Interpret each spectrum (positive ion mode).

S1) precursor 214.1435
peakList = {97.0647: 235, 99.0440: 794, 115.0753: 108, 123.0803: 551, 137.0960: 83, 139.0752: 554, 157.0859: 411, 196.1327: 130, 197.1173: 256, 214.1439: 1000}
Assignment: Ion formula C11H20NO3+; adduct and structure open. RT = 743 s.
Peak formulas, by exact mass: 214.1439: precursor; 197.1173: C11H17O3+ loss of NH3; 196.1327: C11H18NO2+ loss of H2O; 157.0859: C8H13O3+ loss of C3H7N; 139.0752: C8H11O2+ loss of C3H9NO; 137.0960: C9H13O+ loss of C2H7NO2; 123.0803: C8H11O+ loss of C3H9NO2; 115.0753: C6H11O2+ loss of C5H9NO; 99.0440: C5H7O2+; 97.0647: C6H9O+

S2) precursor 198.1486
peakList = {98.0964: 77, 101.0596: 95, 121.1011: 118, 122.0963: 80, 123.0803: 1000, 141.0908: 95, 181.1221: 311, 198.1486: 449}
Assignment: Ion formula C11H20NO2+; adduct and structure open. RT = 745 s.
Peak formulas, by exact mass: 198.1486: precursor; 181.1221: C11H17O2+ loss of NH3; 141.0908: C8H13O2+ loss of C3H7N; 123.0803: C8H11O+ loss of C3H9NO; 122.0963: C8H12N+ loss of C3H8O2; 121.1011: C9H13+ loss of C2H7NO2; 101.0596: C5H9O2+ loss of C6H11N; 98.0964: C6H12N+

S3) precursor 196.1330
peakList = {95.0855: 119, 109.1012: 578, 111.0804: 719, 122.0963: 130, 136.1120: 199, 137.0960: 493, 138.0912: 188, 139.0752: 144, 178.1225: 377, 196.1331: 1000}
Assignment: Ion formula C11H18NO2+; adduct and structure open. RT = 746 s.
Peak formulas, by exact mass: 196.1331: precursor; 178.1225: C11H16NO+ loss of H2O; 139.0752: C8H11O2+ loss of C3H7N; 138.0912: C8H12NO+ loss of C3H6O; 137.0960: C9H13O+ loss of C2H5NO; 136.1120: C9H14N+ loss of C2H4O2; 122.0963: C8H12N+ loss of C3H6O2; 111.0804: C7H11O+ loss of C4H7NO; 109.1012: C8H13+ loss of C3H5NO2; 95.0855: C7H11+

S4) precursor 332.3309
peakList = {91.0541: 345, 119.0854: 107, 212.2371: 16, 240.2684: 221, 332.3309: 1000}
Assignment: Ion formula C23H42N+; adduct and structure open. Class: Benzene and substituted derivatives. RT = 747 s.
Peak formulas, by exact mass: 332.3309: precursor; 240.2684: C16H34N+ loss of C7H8; 212.2371: C14H30N+; 119.0854: C9H11+; 91.0541: C7H7+

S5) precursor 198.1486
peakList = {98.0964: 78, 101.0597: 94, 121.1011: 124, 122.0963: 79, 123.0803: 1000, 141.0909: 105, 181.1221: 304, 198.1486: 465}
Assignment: Ion formula C11H20NO2+; adduct and structure open. RT = 752 s.
Peak formulas, by exact mass: 198.1486: precursor; 181.1221: C11H17O2+ loss of NH3; 141.0909: C8H13O2+ loss of C3H7N; 123.0803: C8H11O+ loss of C3H9NO; 122.0963: C8H12N+ loss of C3H8O2; 121.1011: C9H13+ loss of C2H7NO2; 101.0597: C5H9O2+ loss of C6H11N; 98.0964: C6H12N+

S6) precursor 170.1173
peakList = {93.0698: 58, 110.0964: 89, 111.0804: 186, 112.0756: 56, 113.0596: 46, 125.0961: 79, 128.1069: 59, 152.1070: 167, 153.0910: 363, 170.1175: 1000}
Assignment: C9H16NO2+; most likely C9H15NO2 as [M+H]+. No structure assigned. RT = 752 s.
Peak formulas, by exact mass: 170.1175: precursor; 153.0910: C9H13O2+ loss of NH3; 152.1070: C9H14NO+ loss of H2O; 128.1069: C7H14NO+ loss of C2H2O; 125.0961: C8H13O+ loss of CH3NO; 113.0596: C6H9O2+ loss of C3H7N; 112.0756: C6H10NO+ loss of C3H6O; 111.0804: C7H11O+ loss of C2H5NO; 110.0964: C7H12N+ loss of C2H4O2; 93.0698: C7H9+ loss of C2H7NO2

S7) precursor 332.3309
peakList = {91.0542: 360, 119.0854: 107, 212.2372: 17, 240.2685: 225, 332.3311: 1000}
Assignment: Ion formula C23H42N+; adduct and structure open. Class: Benzene and substituted derivatives. RT = 753 s.
Peak formulas, by exact mass: 332.3311: precursor; 240.2685: C16H34N+ loss of C7H8; 212.2372: C14H30N+; 119.0854: C9H11+; 91.0542: C7H7+

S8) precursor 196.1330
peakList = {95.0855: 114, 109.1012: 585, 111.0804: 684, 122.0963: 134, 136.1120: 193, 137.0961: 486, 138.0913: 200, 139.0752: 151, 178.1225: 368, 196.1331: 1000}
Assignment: Ion formula C11H18NO2+; adduct and structure open. RT = 753 s.
Peak formulas, by exact mass: 196.1331: precursor; 178.1225: C11H16NO+ loss of H2O; 139.0752: C8H11O2+ loss of C3H7N; 138.0913: C8H12NO+ loss of C3H6O; 137.0961: C9H13O+ loss of C2H5NO; 136.1120: C9H14N+ loss of C2H4O2; 122.0963: C8H12N+ loss of C3H6O2; 111.0804: C7H11O+ loss of C4H7NO; 109.1012: C8H13+ loss of C3H5NO2; 95.0855: C7H11+

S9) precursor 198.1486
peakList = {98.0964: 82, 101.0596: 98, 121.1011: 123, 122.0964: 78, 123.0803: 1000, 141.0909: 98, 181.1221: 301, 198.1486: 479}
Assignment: Ion formula C11H20NO2+; adduct and structure open. RT = 758 s.
Peak formulas, by exact mass: 198.1486: precursor; 181.1221: C11H17O2+ loss of NH3; 141.0909: C8H13O2+ loss of C3H7N; 123.0803: C8H11O+ loss of C3H9NO; 122.0964: C8H12N+ loss of C3H8O2; 121.1011: C9H13+ loss of C2H7NO2; 101.0596: C5H9O2+ loss of C6H11N; 98.0964: C6H12N+

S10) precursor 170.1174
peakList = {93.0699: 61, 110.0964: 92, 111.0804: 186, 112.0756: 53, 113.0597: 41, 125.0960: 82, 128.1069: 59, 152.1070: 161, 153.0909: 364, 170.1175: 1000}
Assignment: C9H16NO2+; most likely C9H15NO2 as [M+H]+. No structure assigned. RT = 758 s.
Peak formulas, by exact mass: 170.1175: precursor; 153.0909: C9H13O2+ loss of NH3; 152.1070: C9H14NO+ loss of H2O; 128.1069: C7H14NO+ loss of C2H2O; 125.0960: C8H13O+ loss of CH3NO; 113.0597: C6H9O2+ loss of C3H7N; 112.0756: C6H10NO+ loss of C3H6O; 111.0804: C7H11O+ loss of C2H5NO; 110.0964: C7H12N+ loss of C2H4O2; 93.0699: C7H9+ loss of C2H7NO2

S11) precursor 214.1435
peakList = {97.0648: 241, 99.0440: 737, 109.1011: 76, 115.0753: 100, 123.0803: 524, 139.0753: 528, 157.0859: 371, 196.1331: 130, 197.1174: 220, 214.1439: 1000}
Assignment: Ion formula C11H20NO3+; adduct and structure open. RT = 758 s.
Peak formulas, by exact mass: 214.1439: precursor; 197.1174: C11H17O3+ loss of NH3; 196.1331: C11H18NO2+ loss of H2O; 157.0859: C8H13O3+ loss of C3H7N; 139.0753: C8H11O2+ loss of C3H9NO; 123.0803: C8H11O+ loss of C3H9NO2; 115.0753: C6H11O2+ loss of C5H9NO; 109.1011: C8H13+; 99.0440: C5H7O2+; 97.0648: C6H9O+

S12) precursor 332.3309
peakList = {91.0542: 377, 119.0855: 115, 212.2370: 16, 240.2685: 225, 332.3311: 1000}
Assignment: Ion formula C23H42N+; adduct and structure open. Class: Benzene and substituted derivatives. RT = 759 s.
Peak formulas, by exact mass: 332.3311: precursor; 240.2685: C16H34N+ loss of C7H8; 212.2370: C14H30N+; 119.0855: C9H11+; 91.0542: C7H7+

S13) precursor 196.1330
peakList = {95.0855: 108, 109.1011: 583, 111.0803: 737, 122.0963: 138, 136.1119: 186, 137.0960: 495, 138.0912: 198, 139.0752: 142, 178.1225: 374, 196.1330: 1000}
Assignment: Ion formula C11H18NO2+; adduct and structure open. RT = 760 s.
Peak formulas, by exact mass: 196.1330: precursor; 178.1225: C11H16NO+ loss of H2O; 139.0752: C8H11O2+ loss of C3H7N; 138.0912: C8H12NO+ loss of C3H6O; 137.0960: C9H13O+ loss of C2H5NO; 136.1119: C9H14N+ loss of C2H4O2; 122.0963: C8H12N+ loss of C3H6O2; 111.0803: C7H11O+ loss of C4H7NO; 109.1011: C8H13+ loss of C3H5NO2; 95.0855: C7H11+

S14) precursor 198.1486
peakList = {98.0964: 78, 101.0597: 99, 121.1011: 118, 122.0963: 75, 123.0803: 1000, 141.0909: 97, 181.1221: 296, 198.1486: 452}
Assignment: Ion formula C11H20NO2+; adduct and structure open. RT = 764 s.
Peak formulas, by exact mass: 198.1486: precursor; 181.1221: C11H17O2+ loss of NH3; 141.0909: C8H13O2+ loss of C3H7N; 123.0803: C8H11O+ loss of C3H9NO; 122.0963: C8H12N+ loss of C3H8O2; 121.1011: C9H13+ loss of C2H7NO2; 101.0597: C5H9O2+ loss of C6H11N; 98.0964: C6H12N+

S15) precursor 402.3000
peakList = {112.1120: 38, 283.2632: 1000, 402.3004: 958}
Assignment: Ion formula probably C25H40NO3+. RT = 765 s.
Peak formulas, by exact mass: 402.3004: precursor; 283.2632: C18H35O2+

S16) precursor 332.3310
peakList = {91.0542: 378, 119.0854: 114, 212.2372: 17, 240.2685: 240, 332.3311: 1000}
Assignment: Ion formula C23H42N+; adduct and structure open. RT = 765 s.
Peak formulas, by exact mass: 332.3311: precursor; 240.2685: C16H34N+ loss of C7H8; 212.2372: C14H30N+; 119.0854: C9H11+; 91.0542: C7H7+

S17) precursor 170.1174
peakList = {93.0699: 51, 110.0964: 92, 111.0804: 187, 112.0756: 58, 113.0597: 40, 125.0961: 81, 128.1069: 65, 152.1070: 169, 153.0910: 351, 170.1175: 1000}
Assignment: C9H16NO2+; most likely C9H15NO2 as [M+H]+. No structure assigned. RT = 766 s.
Peak formulas, by exact mass: 170.1175: precursor; 153.0910: C9H13O2+ loss of NH3; 152.1070: C9H14NO+ loss of H2O; 128.1069: C7H14NO+ loss of C2H2O; 125.0961: C8H13O+ loss of CH3NO; 113.0597: C6H9O2+ loss of C3H7N; 112.0756: C6H10NO+ loss of C3H6O; 111.0804: C7H11O+ loss of C2H5NO; 110.0964: C7H12N+ loss of C2H4O2; 93.0699: C7H9+ loss of C2H7NO2

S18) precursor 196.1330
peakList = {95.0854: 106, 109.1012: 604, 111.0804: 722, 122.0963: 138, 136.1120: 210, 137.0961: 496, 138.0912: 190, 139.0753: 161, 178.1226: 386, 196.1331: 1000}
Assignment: Ion formula C11H18NO2+; adduct and structure open. RT = 767 s.
Peak formulas, by exact mass: 196.1331: precursor; 178.1226: C11H16NO+ loss of H2O; 139.0753: C8H11O2+ loss of C3H7N; 138.0912: C8H12NO+ loss of C3H6O; 137.0961: C9H13O+ loss of C2H5NO; 136.1120: C9H14N+ loss of C2H4O2; 122.0963: C8H12N+ loss of C3H6O2; 111.0804: C7H11O+ loss of C4H7NO; 109.1012: C8H13+ loss of C3H5NO2; 95.0854: C7H11+

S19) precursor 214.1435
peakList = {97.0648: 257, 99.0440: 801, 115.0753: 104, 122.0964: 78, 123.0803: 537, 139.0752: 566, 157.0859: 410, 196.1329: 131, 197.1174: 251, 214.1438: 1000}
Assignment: Ion formula C11H20NO3+; adduct and structure open. RT = 767 s.
Peak formulas, by exact mass: 214.1438: precursor; 197.1174: C11H17O3+ loss of NH3; 196.1329: C11H18NO2+ loss of H2O; 157.0859: C8H13O3+ loss of C3H7N; 139.0752: C8H11O2+ loss of C3H9NO; 123.0803: C8H11O+ loss of C3H9NO2; 122.0964: C8H12N+ loss of C3H8O3; 115.0753: C6H11O2+ loss of C5H9NO; 99.0440: C5H7O2+; 97.0648: C6H9O+

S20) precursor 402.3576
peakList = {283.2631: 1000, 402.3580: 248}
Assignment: Ion formula probably C23H48NO4+. RT = 769 s.
Peak formulas, by exact mass: 402.3580: precursor; 283.2631: C18H35O2+

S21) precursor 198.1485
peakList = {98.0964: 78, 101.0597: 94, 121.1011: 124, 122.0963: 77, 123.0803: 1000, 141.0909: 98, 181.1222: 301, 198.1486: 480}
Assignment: Ion formula C11H20NO2+; adduct and structure open. RT = 770 s.
Peak formulas, by exact mass: 198.1486: precursor; 181.1222: C11H17O2+ loss of NH3; 141.0909: C8H13O2+ loss of C3H7N; 123.0803: C8H11O+ loss of C3H9NO; 122.0963: C8H12N+ loss of C3H8O2; 121.1011: C9H13+ loss of C2H7NO2; 101.0597: C5H9O2+ loss of C6H11N; 98.0964: C6H12N+

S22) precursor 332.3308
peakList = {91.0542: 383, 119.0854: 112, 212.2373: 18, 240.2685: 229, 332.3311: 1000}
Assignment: Benzyl-dimethyl-tetradecylammonium, CCCCCCCCCCCCCC[N+](C)(C)Cc1ccccc1 or a close isomer (C23H42N, [M]+). RT = 771 s.
Possible structures for C23H42N [M]+ (probability): Benzyl-dimethyl-tetradecylammonium, CCCCCCCCCCCCCC[N+](C)(C)Cc1ccccc1: 0.97; other: 0.03
Peak formulas, by exact mass: 332.3311: precursor; 240.2685: C16H34N+ loss of C7H8; 212.2373: C14H30N+; 119.0854: C9H11+; 91.0542: C7H7+

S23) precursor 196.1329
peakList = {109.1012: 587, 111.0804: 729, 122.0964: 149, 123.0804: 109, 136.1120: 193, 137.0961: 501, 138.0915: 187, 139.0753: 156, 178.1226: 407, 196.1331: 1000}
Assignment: Ion formula C11H18NO2+; adduct and structure open. RT = 773 s.
Peak formulas, by exact mass: 196.1331: precursor; 178.1226: C11H16NO+ loss of H2O; 139.0753: C8H11O2+ loss of C3H7N; 138.0915: C8H12NO+ loss of C3H6O; 137.0961: C9H13O+ loss of C2H5NO; 136.1120: C9H14N+ loss of C2H4O2; 123.0804: C8H11O+ loss of C3H7NO; 122.0964: C8H12N+ loss of C3H6O2; 111.0804: C7H11O+ loss of C4H7NO; 109.1012: C8H13+ loss of C3H5NO2

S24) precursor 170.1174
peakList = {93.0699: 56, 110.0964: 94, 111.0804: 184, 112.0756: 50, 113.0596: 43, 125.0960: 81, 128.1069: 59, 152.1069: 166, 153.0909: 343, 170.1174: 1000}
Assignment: C9H16NO2+; most likely C9H15NO2 as [M+H]+. No structure assigned. RT = 773 s.
Peak formulas, by exact mass: 170.1174: precursor; 153.0909: C9H13O2+ loss of NH3; 152.1069: C9H14NO+ loss of H2O; 128.1069: C7H14NO+ loss of C2H2O; 125.0960: C8H13O+ loss of CH3NO; 113.0596: C6H9O2+ loss of C3H7N; 112.0756: C6H10NO+ loss of C3H6O; 111.0804: C7H11O+ loss of C2H5NO; 110.0964: C7H12N+ loss of C2H4O2; 93.0699: C7H9+ loss of C2H7NO2

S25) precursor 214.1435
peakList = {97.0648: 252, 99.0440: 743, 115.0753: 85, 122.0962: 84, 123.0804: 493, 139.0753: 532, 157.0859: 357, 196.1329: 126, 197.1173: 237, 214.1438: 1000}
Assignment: Ion formula C11H20NO3+; adduct and structure open. RT = 774 s.
Peak formulas, by exact mass: 214.1438: precursor; 197.1173: C11H17O3+ loss of NH3; 196.1329: C11H18NO2+ loss of H2O; 157.0859: C8H13O3+ loss of C3H7N; 139.0753: C8H11O2+ loss of C3H9NO; 123.0804: C8H11O+ loss of C3H9NO2; 122.0962: C8H12N+ loss of C3H8O3; 115.0753: C6H11O2+ loss of C5H9NO; 99.0440: C5H7O2+; 97.0648: C6H9O+

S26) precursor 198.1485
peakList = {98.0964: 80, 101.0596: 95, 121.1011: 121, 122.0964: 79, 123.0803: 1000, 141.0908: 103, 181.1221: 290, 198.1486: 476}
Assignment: Ion formula C11H20NO2+; adduct and structure open. RT = 776 s.
Peak formulas, by exact mass: 198.1486: precursor; 181.1221: C11H17O2+ loss of NH3; 141.0908: C8H13O2+ loss of C3H7N; 123.0803: C8H11O+ loss of C3H9NO; 122.0964: C8H12N+ loss of C3H8O2; 121.1011: C9H13+ loss of C2H7NO2; 101.0596: C5H9O2+ loss of C6H11N; 98.0964: C6H12N+

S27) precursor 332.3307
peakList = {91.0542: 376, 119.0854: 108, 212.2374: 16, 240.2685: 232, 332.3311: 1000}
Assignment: Ion formula C23H42N+; adduct and structure open. Class: Benzene and substituted derivatives. RT = 777 s.
Peak formulas, by exact mass: 332.3311: precursor; 240.2685: C16H34N+ loss of C7H8; 212.2374: C14H30N+; 119.0854: C9H11+; 91.0542: C7H7+

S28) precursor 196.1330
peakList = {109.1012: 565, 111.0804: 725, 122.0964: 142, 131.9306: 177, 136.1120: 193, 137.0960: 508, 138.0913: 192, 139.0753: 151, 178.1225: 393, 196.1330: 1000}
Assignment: Ion formula C11H18NO2+; adduct and structure open. RT = 780 s.
Peak formulas, by exact mass: 196.1330: precursor; 178.1225: C11H16NO+ loss of H2O; 139.0753: C8H11O2+ loss of C3H7N; 138.0913: C8H12NO+ loss of C3H6O; 137.0960: C9H13O+ loss of C2H5NO; 136.1120: C9H14N+ loss of C2H4O2; 122.0964: C8H12N+ loss of C3H6O2; 111.0804: C7H11O+ loss of C4H7NO; 109.1012: C8H13+ loss of C3H5NO2

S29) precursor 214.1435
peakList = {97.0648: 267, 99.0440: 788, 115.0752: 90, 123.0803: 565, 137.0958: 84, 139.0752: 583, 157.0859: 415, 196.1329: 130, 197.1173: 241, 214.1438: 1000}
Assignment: Ion formula C11H20NO3+; adduct and structure open. RT = 780 s.
Peak formulas, by exact mass: 214.1438: precursor; 197.1173: C11H17O3+ loss of NH3; 196.1329: C11H18NO2+ loss of H2O; 157.0859: C8H13O3+ loss of C3H7N; 139.0752: C8H11O2+ loss of C3H9NO; 137.0958: C9H13O+ loss of C2H7NO2; 123.0803: C8H11O+ loss of C3H9NO2; 115.0752: C6H11O2+ loss of C5H9NO; 99.0440: C5H7O2+; 97.0648: C6H9O+

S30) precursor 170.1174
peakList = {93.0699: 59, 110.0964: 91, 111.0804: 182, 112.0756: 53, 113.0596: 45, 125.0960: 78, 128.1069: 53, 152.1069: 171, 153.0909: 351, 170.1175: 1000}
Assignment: C9H16NO2+; most likely C9H15NO2 as [M+H]+. No structure assigned. RT = 781 s.
Peak formulas, by exact mass: 170.1175: precursor; 153.0909: C9H13O2+ loss of NH3; 152.1069: C9H14NO+ loss of H2O; 128.1069: C7H14NO+ loss of C2H2O; 125.0960: C8H13O+ loss of CH3NO; 113.0596: C6H9O2+ loss of C3H7N; 112.0756: C6H10NO+ loss of C3H6O; 111.0804: C7H11O+ loss of C2H5NO; 110.0964: C7H12N+ loss of C2H4O2; 93.0699: C7H9+ loss of C2H7NO2

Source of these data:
Source given for the study: environmental samples
Mass spectrometer: Q Exactive
Material: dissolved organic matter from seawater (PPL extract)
Extract: solid phase extraction (PPL), methanol
Method: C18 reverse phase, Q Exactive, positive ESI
Project: Lab ETNP 2017 and 2018
Keywords: DOM, marine metabolomes
Accession: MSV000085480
